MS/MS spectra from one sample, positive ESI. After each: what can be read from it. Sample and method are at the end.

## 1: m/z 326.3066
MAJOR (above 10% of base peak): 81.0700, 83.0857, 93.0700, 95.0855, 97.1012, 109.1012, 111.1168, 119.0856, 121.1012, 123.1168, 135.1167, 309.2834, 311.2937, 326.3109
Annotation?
Tentative: NAE 18:1 (C20H39NO2, [M+H]+). Elutes at 425 s.
Annotated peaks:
- 111.1168 C8H15+
- 109.1012 C8H13+
- 97.1012 C7H13+
- 95.0855 C7H11+
- 93.0700 C7H9+
- 83.0857 C6H11+
- 81.0700 C6H9+

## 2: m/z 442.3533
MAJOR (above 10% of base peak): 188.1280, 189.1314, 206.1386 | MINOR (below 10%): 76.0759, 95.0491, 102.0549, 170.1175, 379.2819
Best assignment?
Likely formula C25H47NO5 ([M+H]+, ion C25H48NO5+). (p = 0.96). Elutes at 425 s.
Annotated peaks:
- 206.1386 C9H20NO4+
- 188.1280 C9H18NO3+
- 170.1175 C9H16NO2+
- 102.0549 C4H8NO2+

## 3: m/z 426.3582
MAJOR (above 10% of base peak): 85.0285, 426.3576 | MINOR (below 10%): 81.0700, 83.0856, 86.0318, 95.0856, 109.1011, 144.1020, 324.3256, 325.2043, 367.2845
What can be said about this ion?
acylcarnitine; CAR 18:1; C25H47NO4; [M+H]+. Elutes at 426 s.
Annotated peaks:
- 426.3576 C25H48NO4+ precursor
- 324.3256 C21H42NO+ loss of C4H6O3
- 85.0285 C4H5O2+

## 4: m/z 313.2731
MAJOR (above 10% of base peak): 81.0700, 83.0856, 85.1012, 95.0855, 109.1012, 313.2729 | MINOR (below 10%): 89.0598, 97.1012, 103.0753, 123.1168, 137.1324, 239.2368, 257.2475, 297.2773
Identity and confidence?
Composition C19H37O3+; not identified further. (p = 1.00). Elutes at 430 s.
Annotated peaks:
- 313.2729 C19H37O3+ precursor
- 257.2475 C16H33O2+ loss of C3H4O
- 239.2368 C16H31O+ loss of C3H6O2
- 137.1324 C10H17+ loss of C9H20O3
- 109.1012 C8H13+
- 103.0753 C5H11O2+
- 97.1012 C7H13+
- 95.0855 C7H11+
- 85.1012 C6H13+
- 83.0856 C6H11+
- 81.0700 C6H9+

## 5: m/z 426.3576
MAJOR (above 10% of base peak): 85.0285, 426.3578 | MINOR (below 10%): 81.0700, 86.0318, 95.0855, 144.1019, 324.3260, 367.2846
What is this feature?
Composition C25H48NO4+; not identified further. (p = 1.00). Elutes at 432 s.
Annotated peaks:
- 426.3578 C25H48NO4+ precursor
- 85.0285 C4H5O2+

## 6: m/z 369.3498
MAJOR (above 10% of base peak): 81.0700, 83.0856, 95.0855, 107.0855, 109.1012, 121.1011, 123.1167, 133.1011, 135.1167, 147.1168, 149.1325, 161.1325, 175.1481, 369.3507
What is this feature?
Composition C27H45+; not identified further. Class: Steroids and steroid derivatives. (p = 1.00). Elutes at 432 s.
Annotated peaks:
- 369.3507 C27H45+ precursor
- 175.1481 C13H19+ loss of C14H26
- 161.1325 C12H17+
- 149.1325 C11H17+
- 147.1168 C11H15+
- 133.1011 C10H13+
- 109.1012 C8H13+
- 107.0855 C8H11+
- 95.0855 C7H11+
- 83.0856 C6H11+
- 81.0700 C6H9+

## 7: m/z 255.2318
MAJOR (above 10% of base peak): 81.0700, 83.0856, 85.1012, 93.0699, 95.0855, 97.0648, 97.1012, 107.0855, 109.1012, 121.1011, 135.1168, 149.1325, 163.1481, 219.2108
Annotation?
Composition C16H31O2+; not identified further. (p = 1.00). Elutes at 432 s.
Annotated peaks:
- 219.2108 C16H27+ loss of 2 H2O
- 109.1012 C8H13+ loss of C8H18O2
- 107.0855 C8H11+ loss of C8H20O2
- 97.1012 C7H13+ loss of C9H18O2
- 97.0648 C6H9O+ loss of C10H22O
- 95.0855 C7H11+ loss of C9H20O2
- 93.0699 C7H9+ loss of C9H22O2
- 85.1012 C6H13+ loss of C10H18O2
- 83.0856 C6H11+ loss of C10H20O2
- 81.0700 C6H9+ loss of C10H22O2

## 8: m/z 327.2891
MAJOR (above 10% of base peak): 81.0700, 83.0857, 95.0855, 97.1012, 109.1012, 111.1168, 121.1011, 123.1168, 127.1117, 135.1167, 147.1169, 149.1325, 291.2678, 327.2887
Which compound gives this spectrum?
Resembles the [M+H]+ spectrum of Lactobacillic acid (CCCCCCC1CC1CCCCCCCCCC(=O)O, m/z 297.2788); the precursor differs by +CH2O. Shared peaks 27, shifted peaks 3. Ion C20H39O3+, neutral C20H38O3. The link is tentative. Elutes at 433 s.
Annotated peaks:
- 327.2887 C20H39O3+ precursor
- 291.2678 C20H35O+ loss of 2 H2O
- 149.1325 C11H17+ loss of C9H22O3
- 127.1117 C8H15O+
- 111.1168 C8H15+
- 109.1012 C8H13+
- 97.1012 C7H13+
- 95.0855 C7H11+
- 83.0857 C6H11+
- 81.0700 C6H9+

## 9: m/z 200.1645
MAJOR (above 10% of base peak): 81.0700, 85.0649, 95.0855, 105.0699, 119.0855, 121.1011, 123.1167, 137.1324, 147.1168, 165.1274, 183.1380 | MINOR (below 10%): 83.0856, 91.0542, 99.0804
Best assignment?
Composition C11H22NO2+; not identified further. (p = 0.96). Elutes at 433 s.
Annotated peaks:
- 183.1380 C11H19O2+ loss of NH3
- 165.1274 C11H17O+ loss of H2O + NH3
- 147.1168 C11H15+ loss of 2 H2O + NH3
- 137.1324 C10H17+ loss of CH5NO2
- 119.0855 C9H11+ loss of C2H11NO2
- 105.0699 C8H9+ loss of C3H13NO2
- 99.0804 C6H11O+ loss of C5H11NO
- 95.0855 C7H11+ loss of C4H11NO2
- 91.0542 C7H7+ loss of C4H15NO2
- 85.0649 C5H9O+ loss of C6H13NO
- 83.0856 C6H11+ loss of C5H11NO2
- 81.0700 C6H9+ loss of C5H13NO2

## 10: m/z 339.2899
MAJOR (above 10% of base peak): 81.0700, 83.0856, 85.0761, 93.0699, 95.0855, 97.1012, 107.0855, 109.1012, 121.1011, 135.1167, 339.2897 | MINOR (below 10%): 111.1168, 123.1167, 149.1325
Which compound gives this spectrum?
Composition C21H39O3+; not identified further. (p = 1.00). Elutes at 435 s.
Annotated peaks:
- 339.2897 C21H39O3+ precursor
- 149.1325 C11H17+ loss of C10H22O3
- 111.1168 C8H15+
- 109.1012 C8H13+
- 107.0855 C8H11+
- 97.1012 C7H13+
- 95.0855 C7H11+
- 93.0699 C7H9+
- 83.0856 C6H11+
- 81.0700 C6H9+

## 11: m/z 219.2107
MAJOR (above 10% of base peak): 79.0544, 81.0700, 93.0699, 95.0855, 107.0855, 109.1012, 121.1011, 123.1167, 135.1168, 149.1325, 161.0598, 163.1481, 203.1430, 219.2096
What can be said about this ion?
Composition C16H27+; not identified further. (p = 1.00). Elutes at 436 s.
Annotated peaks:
- 219.2096 C16H27+ precursor
- 163.1481 C12H19+ loss of C4H8
- 149.1325 C11H17+ loss of C5H10
- 109.1012 C8H13+ loss of C8H14
- 107.0855 C8H11+ loss of C8H16
- 95.0855 C7H11+ loss of C9H16
- 93.0699 C7H9+ loss of C9H18
- 81.0700 C6H9+ loss of C10H18
- 79.0544 C6H7+ loss of C10H20

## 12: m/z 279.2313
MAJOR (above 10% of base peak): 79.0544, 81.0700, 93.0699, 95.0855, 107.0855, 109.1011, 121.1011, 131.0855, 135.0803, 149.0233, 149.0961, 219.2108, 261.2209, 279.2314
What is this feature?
Composition C18H31O2+; not identified further. (p = 1.00). Elutes at 436 s.
Annotated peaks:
- 279.2314 C18H31O2+ precursor
- 261.2209 C18H29O+ loss of H2O
- 219.2108 C16H27+ loss of C2H4O2
- 149.0961 C10H13O+ loss of C8H18O
- 135.0803 C9H11O+ loss of C9H20O
- 131.0855 C10H11+ loss of C8H20O2
- 109.1011 C8H13+ loss of C10H18O2
- 107.0855 C8H11+ loss of C10H20O2
- 95.0855 C7H11+ loss of C11H20O2
- 93.0699 C7H9+ loss of C11H22O2
- 81.0700 C6H9+ loss of C12H22O2
- 79.0544 C6H7+

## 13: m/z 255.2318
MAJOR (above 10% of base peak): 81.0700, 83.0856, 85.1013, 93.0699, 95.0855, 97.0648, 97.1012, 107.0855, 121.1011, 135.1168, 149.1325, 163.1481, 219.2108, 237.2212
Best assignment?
Composition C16H31O2+; not identified further. (p = 1.00). Elutes at 437 s.
Annotated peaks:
- 237.2212 C16H29O+ loss of H2O
- 219.2108 C16H27+ loss of 2 H2O
- 107.0855 C8H11+ loss of C8H20O2
- 97.1012 C7H13+ loss of C9H18O2
- 97.0648 C6H9O+ loss of C10H22O
- 95.0855 C7H11+ loss of C9H20O2
- 93.0699 C7H9+ loss of C9H22O2
- 85.1013 C6H13+ loss of C10H18O2
- 83.0856 C6H11+ loss of C10H20O2
- 81.0700 C6H9+ loss of C10H22O2

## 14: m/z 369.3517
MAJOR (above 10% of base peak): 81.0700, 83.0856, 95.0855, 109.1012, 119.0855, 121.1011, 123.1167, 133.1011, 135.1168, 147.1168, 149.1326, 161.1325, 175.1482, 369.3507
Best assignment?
Composition C27H45+; not identified further. (p = 1.00). Elutes at 438 s.
Annotated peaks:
- 369.3507 C27H45+ precursor
- 175.1482 C13H19+ loss of C14H26
- 161.1325 C12H17+
- 149.1326 C11H17+
- 147.1168 C11H15+
- 133.1011 C10H13+
- 119.0855 C9H11+
- 109.1012 C8H13+
- 95.0855 C7H11+
- 83.0856 C6H11+
- 81.0700 C6H9+

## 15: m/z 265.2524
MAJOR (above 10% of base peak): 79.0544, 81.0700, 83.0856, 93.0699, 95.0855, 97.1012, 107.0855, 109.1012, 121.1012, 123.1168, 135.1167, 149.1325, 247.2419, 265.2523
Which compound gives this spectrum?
Composition C18H33O+; not identified further. (p = 1.00). Elutes at 438 s.
Annotated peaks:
- 265.2523 C18H33O+ precursor
- 247.2419 C18H31+ loss of H2O
- 149.1325 C11H17+ loss of C7H16O
- 109.1012 C8H13+ loss of C10H20O
- 107.0855 C8H11+ loss of C10H22O
- 97.1012 C7H13+ loss of C11H20O
- 95.0855 C7H11+ loss of C11H22O
- 93.0699 C7H9+ loss of C11H24O
- 83.0856 C6H11+ loss of C12H22O
- 81.0700 C6H9+ loss of C12H24O
- 79.0544 C6H7+ loss of C12H26O

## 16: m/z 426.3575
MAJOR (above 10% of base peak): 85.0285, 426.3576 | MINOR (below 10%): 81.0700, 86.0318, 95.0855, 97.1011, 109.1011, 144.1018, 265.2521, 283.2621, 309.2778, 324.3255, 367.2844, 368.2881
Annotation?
Composition C25H48NO4+; not identified further. Class: Fatty Acyls. (p = 1.00). Elutes at 438 s.
Annotated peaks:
- 426.3576 C25H48NO4+ precursor
- 367.2844 C22H39O4+ loss of C3H9N
- 85.0285 C4H5O2+

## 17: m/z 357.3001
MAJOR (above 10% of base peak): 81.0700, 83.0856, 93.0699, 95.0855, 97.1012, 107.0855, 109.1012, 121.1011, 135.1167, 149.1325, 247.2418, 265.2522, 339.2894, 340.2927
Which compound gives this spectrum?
MG 18:1, C21H40O4, [M+H]+ (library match). Elutes at 438 s.
Annotated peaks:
- 339.2894 C21H39O3+ loss of H2O
- 265.2522 C18H33O+ loss of C3H8O3
- 247.2418 C18H31+ loss of C3H10O4
- 149.1325 C11H17+
- 109.1012 C8H13+
- 107.0855 C8H11+
- 97.1012 C7H13+
- 95.0855 C7H11+
- 93.0699 C7H9+
- 83.0856 C6H11+
- 81.0700 C6H9+

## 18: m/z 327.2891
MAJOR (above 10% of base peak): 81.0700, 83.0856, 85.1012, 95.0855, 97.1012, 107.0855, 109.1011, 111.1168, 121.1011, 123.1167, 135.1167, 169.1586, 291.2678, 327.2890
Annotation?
Composition C20H39O3+; not identified further. (p = 0.99). Elutes at 439 s.
Annotated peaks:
- 327.2890 C20H39O3+ precursor
- 291.2678 C20H35O+ loss of 2 H2O
- 169.1586 C11H21O+ loss of C9H18O2
- 111.1168 C8H15+
- 109.1011 C8H13+
- 107.0855 C8H11+
- 97.1012 C7H13+
- 95.0855 C7H11+
- 85.1012 C6H13+
- 83.0856 C6H11+
- 81.0700 C6H9+

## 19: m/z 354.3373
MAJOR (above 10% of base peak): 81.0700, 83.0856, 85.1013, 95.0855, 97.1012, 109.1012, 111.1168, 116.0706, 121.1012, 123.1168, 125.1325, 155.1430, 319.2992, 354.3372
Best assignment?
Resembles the [M+H]+ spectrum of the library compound (NCCCCCCCCCCCCCCCC(=O)C1CCCCC1, m/z 338.3417); the precursor differs by +O. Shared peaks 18, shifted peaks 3. That gives C22H43NO2 ([M+H]+). The formula is firmer than the structure. Elutes at 441 s.
Annotated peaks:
- 354.3372 C22H44NO2+ precursor
- 319.2992 C22H39O+ loss of H2O + NH3
- 125.1325 C9H17+
- 116.0706 C5H10NO2+
- 111.1168 C8H15+
- 109.1012 C8H13+
- 97.1012 C7H13+
- 95.0855 C7H11+
- 85.1013 C6H13+
- 83.0856 C6H11+
- 81.0700 C6H9+

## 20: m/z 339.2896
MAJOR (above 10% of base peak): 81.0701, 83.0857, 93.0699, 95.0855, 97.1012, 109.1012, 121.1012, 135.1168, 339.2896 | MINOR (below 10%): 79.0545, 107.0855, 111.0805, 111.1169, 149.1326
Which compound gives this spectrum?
Composition C21H39O3+; not identified further. (p = 1.00). Elutes at 441 s.
Annotated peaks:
- 339.2896 C21H39O3+ precursor
- 149.1326 C11H17+ loss of C10H22O3
- 111.1169 C8H15+
- 111.0805 C7H11O+
- 109.1012 C8H13+
- 107.0855 C8H11+
- 97.1012 C7H13+
- 95.0855 C7H11+
- 93.0699 C7H9+
- 83.0857 C6H11+
- 81.0701 C6H9+
- 79.0545 C6H7+

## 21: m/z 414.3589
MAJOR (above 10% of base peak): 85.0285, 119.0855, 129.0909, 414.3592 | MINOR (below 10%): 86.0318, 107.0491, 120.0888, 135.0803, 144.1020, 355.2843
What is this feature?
Level 3: CAR 17:0 | C24H47NO4 | [M+H]+. The spectrum gives chain length, not branching or attachment site. Elutes at 441 s.
Annotated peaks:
- 414.3592 C24H48NO4+ precursor
- 355.2843 C21H39O4+ loss of C3H9N
- 135.0803 C9H11O+
- 129.0909 C7H13O2+
- 119.0855 C9H11+
- 107.0491 C7H7O+
- 85.0285 C4H5O2+

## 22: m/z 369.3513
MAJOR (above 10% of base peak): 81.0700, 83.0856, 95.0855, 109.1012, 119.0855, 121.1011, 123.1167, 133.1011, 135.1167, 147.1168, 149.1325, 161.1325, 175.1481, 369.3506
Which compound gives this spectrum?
Composition C27H45+; not identified further. (p = 1.00). Elutes at 443 s.
Annotated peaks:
- 369.3506 C27H45+ precursor
- 175.1481 C13H19+ loss of C14H26
- 161.1325 C12H17+
- 149.1325 C11H17+
- 147.1168 C11H15+
- 133.1011 C10H13+
- 119.0855 C9H11+
- 109.1012 C8H13+
- 95.0855 C7H11+
- 83.0856 C6H11+
- 81.0700 C6H9+

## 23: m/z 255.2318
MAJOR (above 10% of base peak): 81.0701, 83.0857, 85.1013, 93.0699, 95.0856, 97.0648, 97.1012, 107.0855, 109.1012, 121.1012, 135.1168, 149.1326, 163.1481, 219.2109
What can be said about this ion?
Composition C16H31O2+; not identified further. (p = 1.00). Elutes at 443 s.
Annotated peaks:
- 219.2109 C16H27+ loss of 2 H2O
- 109.1012 C8H13+ loss of C8H18O2
- 107.0855 C8H11+ loss of C8H20O2
- 97.1012 C7H13+ loss of C9H18O2
- 97.0648 C6H9O+ loss of C10H22O
- 95.0856 C7H11+ loss of C9H20O2
- 93.0699 C7H9+ loss of C9H22O2
- 85.1013 C6H13+ loss of C10H18O2
- 83.0857 C6H11+ loss of C10H20O2
- 81.0701 C6H9+ loss of C10H22O2

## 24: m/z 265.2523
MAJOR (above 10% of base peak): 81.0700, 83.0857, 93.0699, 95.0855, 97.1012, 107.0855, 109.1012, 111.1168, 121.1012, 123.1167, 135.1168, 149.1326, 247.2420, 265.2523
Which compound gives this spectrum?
Composition C18H33O+; not identified further. Class: Fatty Acyls. (p = 1.00). Elutes at 444 s.
Annotated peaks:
- 265.2523 C18H33O+ precursor
- 247.2420 C18H31+ loss of H2O
- 149.1326 C11H17+ loss of C7H16O
- 111.1168 C8H15+ loss of C10H18O
- 109.1012 C8H13+ loss of C10H20O
- 107.0855 C8H11+ loss of C10H22O
- 97.1012 C7H13+ loss of C11H20O
- 95.0855 C7H11+ loss of C11H22O
- 93.0699 C7H9+ loss of C11H24O
- 83.0857 C6H11+ loss of C12H22O
- 81.0700 C6H9+ loss of C12H24O

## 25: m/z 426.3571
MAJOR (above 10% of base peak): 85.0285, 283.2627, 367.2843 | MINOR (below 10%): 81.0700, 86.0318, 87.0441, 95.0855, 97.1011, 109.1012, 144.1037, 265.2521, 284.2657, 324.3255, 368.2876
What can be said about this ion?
Composition C25H48NO4+; not identified further. (p = 1.00). Elutes at 444 s.
Annotated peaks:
- 367.2843 C22H39O4+ loss of C3H9N
- 283.2627 C18H35O2+ loss of C7H13NO2
- 265.2521 C18H33O+ loss of C7H15NO3
- 87.0441 C4H7O2+
- 85.0285 C4H5O2+

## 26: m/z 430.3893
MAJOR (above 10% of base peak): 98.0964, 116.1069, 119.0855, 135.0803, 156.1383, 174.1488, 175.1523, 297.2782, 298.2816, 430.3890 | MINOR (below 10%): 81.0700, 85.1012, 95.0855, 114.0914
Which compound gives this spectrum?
Likely formula C25H51NO4 ([M+H]+, ion C25H52NO4+). (p = 0.92). Elutes at 446 s.
Annotated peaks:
- 430.3890 C25H52NO4+ precursor
- 297.2782 C19H37O2+ loss of C6H15NO2
- 174.1488 C9H20NO2+
- 156.1383 C9H18NO+
- 135.0803 C9H11O+
- 119.0855 C9H11+
- 116.1069 C6H14NO+
- 114.0914 C6H12NO+
- 98.0964 C6H12N+
- 95.0855 C7H11+
- 85.1012 C6H13+
- 81.0700 C6H9+
Chance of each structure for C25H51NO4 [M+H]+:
- 0.19 CCCCCCCCCCCCCCCC(=O)OC(C)CN(CC(C)O)CC(C)O (in silico)
- 0.81 other

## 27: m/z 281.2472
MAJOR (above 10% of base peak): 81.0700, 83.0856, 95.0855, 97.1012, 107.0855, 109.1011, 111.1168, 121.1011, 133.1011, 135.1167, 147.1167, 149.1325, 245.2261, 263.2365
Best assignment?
Likely formula C18H32O2 ([M+H]+, ion C18H33O2+). (p = 0.82). Elutes at 447 s.
Annotated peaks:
- 263.2365 C18H31O+ loss of H2O
- 245.2261 C18H29+ loss of 2 H2O
- 149.1325 C11H17+ loss of C7H16O2
- 147.1167 C11H15+ loss of C7H18O2
- 133.1011 C10H13+ loss of C8H20O2
- 111.1168 C8H15+ loss of C10H18O2
- 109.1011 C8H13+ loss of C10H20O2
- 107.0855 C8H11+ loss of C10H22O2
- 97.1012 C7H13+ loss of C11H20O2
- 95.0855 C7H11+ loss of C11H22O2
- 83.0856 C6H11+ loss of C12H22O2
- 81.0700 C6H9+

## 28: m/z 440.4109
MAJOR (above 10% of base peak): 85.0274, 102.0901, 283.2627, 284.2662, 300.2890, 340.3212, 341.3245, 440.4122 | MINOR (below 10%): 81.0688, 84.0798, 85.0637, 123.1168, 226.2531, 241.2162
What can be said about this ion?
Likely formula C27H53NO3 ([M+H]+, ion C27H54NO3+). (p = 0.92). Elutes at 448 s.
Annotated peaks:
- 440.4122 C27H54NO3+ precursor
- 340.3212 C21H42NO2+ loss of C6H12O
- 300.2890 C18H38NO2+ loss of C9H16O
- 283.2627 C18H35O2+ loss of C9H19NO
- 241.2162 C15H29O2+ loss of C12H25NO
- 226.2531 C15H32N+
Chance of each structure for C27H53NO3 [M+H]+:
- 0.20 CCCCCCCCCCCCCCCC(=O)OCCN1C(C)(C)CC(O)CC1(C)C (in silico)
- 0.80 other

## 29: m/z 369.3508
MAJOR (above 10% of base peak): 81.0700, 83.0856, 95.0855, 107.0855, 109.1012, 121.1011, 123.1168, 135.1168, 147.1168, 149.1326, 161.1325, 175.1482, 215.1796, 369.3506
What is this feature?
Composition C27H45+; not identified further. (p = 1.00). Elutes at 451 s.
Annotated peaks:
- 369.3506 C27H45+ precursor
- 215.1796 C16H23+ loss of C11H22
- 175.1482 C13H19+ loss of C14H26
- 161.1325 C12H17+
- 149.1326 C11H17+
- 147.1168 C11H15+
- 109.1012 C8H13+
- 107.0855 C8H11+
- 95.0855 C7H11+
- 83.0856 C6H11+
- 81.0700 C6H9+

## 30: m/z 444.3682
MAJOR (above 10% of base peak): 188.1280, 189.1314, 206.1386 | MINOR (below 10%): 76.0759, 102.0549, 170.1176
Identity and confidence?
Likely formula C25H49NO5 ([M+H]+, ion C25H50NO5+). (p = 0.98). Elutes at 454 s.
Annotated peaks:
- 206.1386 C9H20NO4+
- 188.1280 C9H18NO3+
- 170.1176 C9H16NO2+
- 102.0549 C4H8NO2+
- 76.0759 C3H10NO+
Chance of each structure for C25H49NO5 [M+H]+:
- 0.21 CCCCCCCCCCCCCCCC(=O)OCCCNC(=O)C(O)C(C)(C)CO (in silico)
- 0.06 CCCCCCCCCCCCCCCC(=O)OCC(C)(C)C(O)C(=O)NCCCO
- 0.73 other

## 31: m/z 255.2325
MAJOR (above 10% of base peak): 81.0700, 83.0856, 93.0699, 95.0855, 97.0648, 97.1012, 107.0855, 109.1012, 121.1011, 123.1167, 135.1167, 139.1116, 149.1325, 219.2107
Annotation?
Composition C16H31O2+; not identified further. (p = 1.00). Elutes at 457 s.
Annotated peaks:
- 219.2107 C16H27+ loss of 2 H2O
- 139.1116 C9H15O+ loss of C7H16O
- 109.1012 C8H13+ loss of C8H18O2
- 107.0855 C8H11+ loss of C8H20O2
- 97.1012 C7H13+ loss of C9H18O2
- 97.0648 C6H9O+ loss of C10H22O
- 95.0855 C7H11+ loss of C9H20O2
- 93.0699 C7H9+ loss of C9H22O2
- 83.0856 C6H11+ loss of C10H20O2
- 81.0700 C6H9+ loss of C10H22O2

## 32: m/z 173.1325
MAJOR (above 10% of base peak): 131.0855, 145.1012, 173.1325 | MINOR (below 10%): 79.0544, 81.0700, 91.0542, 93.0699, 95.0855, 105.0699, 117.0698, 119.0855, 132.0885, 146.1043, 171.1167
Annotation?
Composition C13H17+; not identified further. (p = 0.99). Elutes at 459 s.
Annotated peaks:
- 173.1325 C13H17+ precursor
- 145.1012 C11H13+ loss of C2H4
- 131.0855 C10H11+ loss of C3H6
- 119.0855 C9H11+ loss of C4H6
- 117.0698 C9H9+ loss of C4H8
- 105.0699 C8H9+ loss of C5H8
- 93.0699 C7H9+ loss of C6H8
- 91.0542 C7H7+ loss of C6H10
- 81.0700 C6H9+ loss of C7H8
- 79.0544 C6H7+ loss of C7H10

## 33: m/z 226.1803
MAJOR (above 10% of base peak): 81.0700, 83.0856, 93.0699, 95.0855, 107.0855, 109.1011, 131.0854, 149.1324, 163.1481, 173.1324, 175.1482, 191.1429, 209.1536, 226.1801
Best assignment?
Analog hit: Brassylic acid | O=C(O)CCCCCCCCCCCC(=O)O | [M+H-H2O]+ | delta -0.9840 | +HN -O. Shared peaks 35, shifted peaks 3. Ion formula C13H24NO2+. Probably O replaced by NH (such as acid to amide); the site is not known. The formula is firmer than the structure. Elutes at 459 s.
Annotated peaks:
- 226.1801 C13H24NO2+ precursor
- 209.1536 C13H21O2+ loss of NH3
- 191.1429 C13H19O+ loss of H2O + NH3
- 173.1324 C13H17+ loss of 2 H2O + NH3
- 163.1481 C12H19+ loss of CH5NO2
- 149.1324 C11H17+ loss of C2H7NO2
- 131.0854 C10H11+ loss of C3H13NO2
- 109.1011 C8H13+ loss of C5H11NO2
- 107.0855 C8H11+ loss of C5H13NO2
- 95.0855 C7H11+ loss of C6H13NO2
- 93.0699 C7H9+ loss of C6H15NO2
- 83.0856 C6H11+ loss of C7H13NO2
- 81.0700 C6H9+ loss of C7H15NO2

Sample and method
Organisms in the study include: Homo sapiens, Propionibacterium acnes
Instrument: Q Exactive
Preparation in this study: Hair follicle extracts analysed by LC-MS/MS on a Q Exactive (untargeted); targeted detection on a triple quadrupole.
Study design: Hair follicle extracts were analysed to detect propimycin, a cyclic peptide potentially produced by Propionibacterium acnes in skin pores. Untargeted LC-MS was combined with targeted analysis. Samples include patient follicle extracts, colony samples, blanks and standards.
Project: hair follicles propimycin detection
Repository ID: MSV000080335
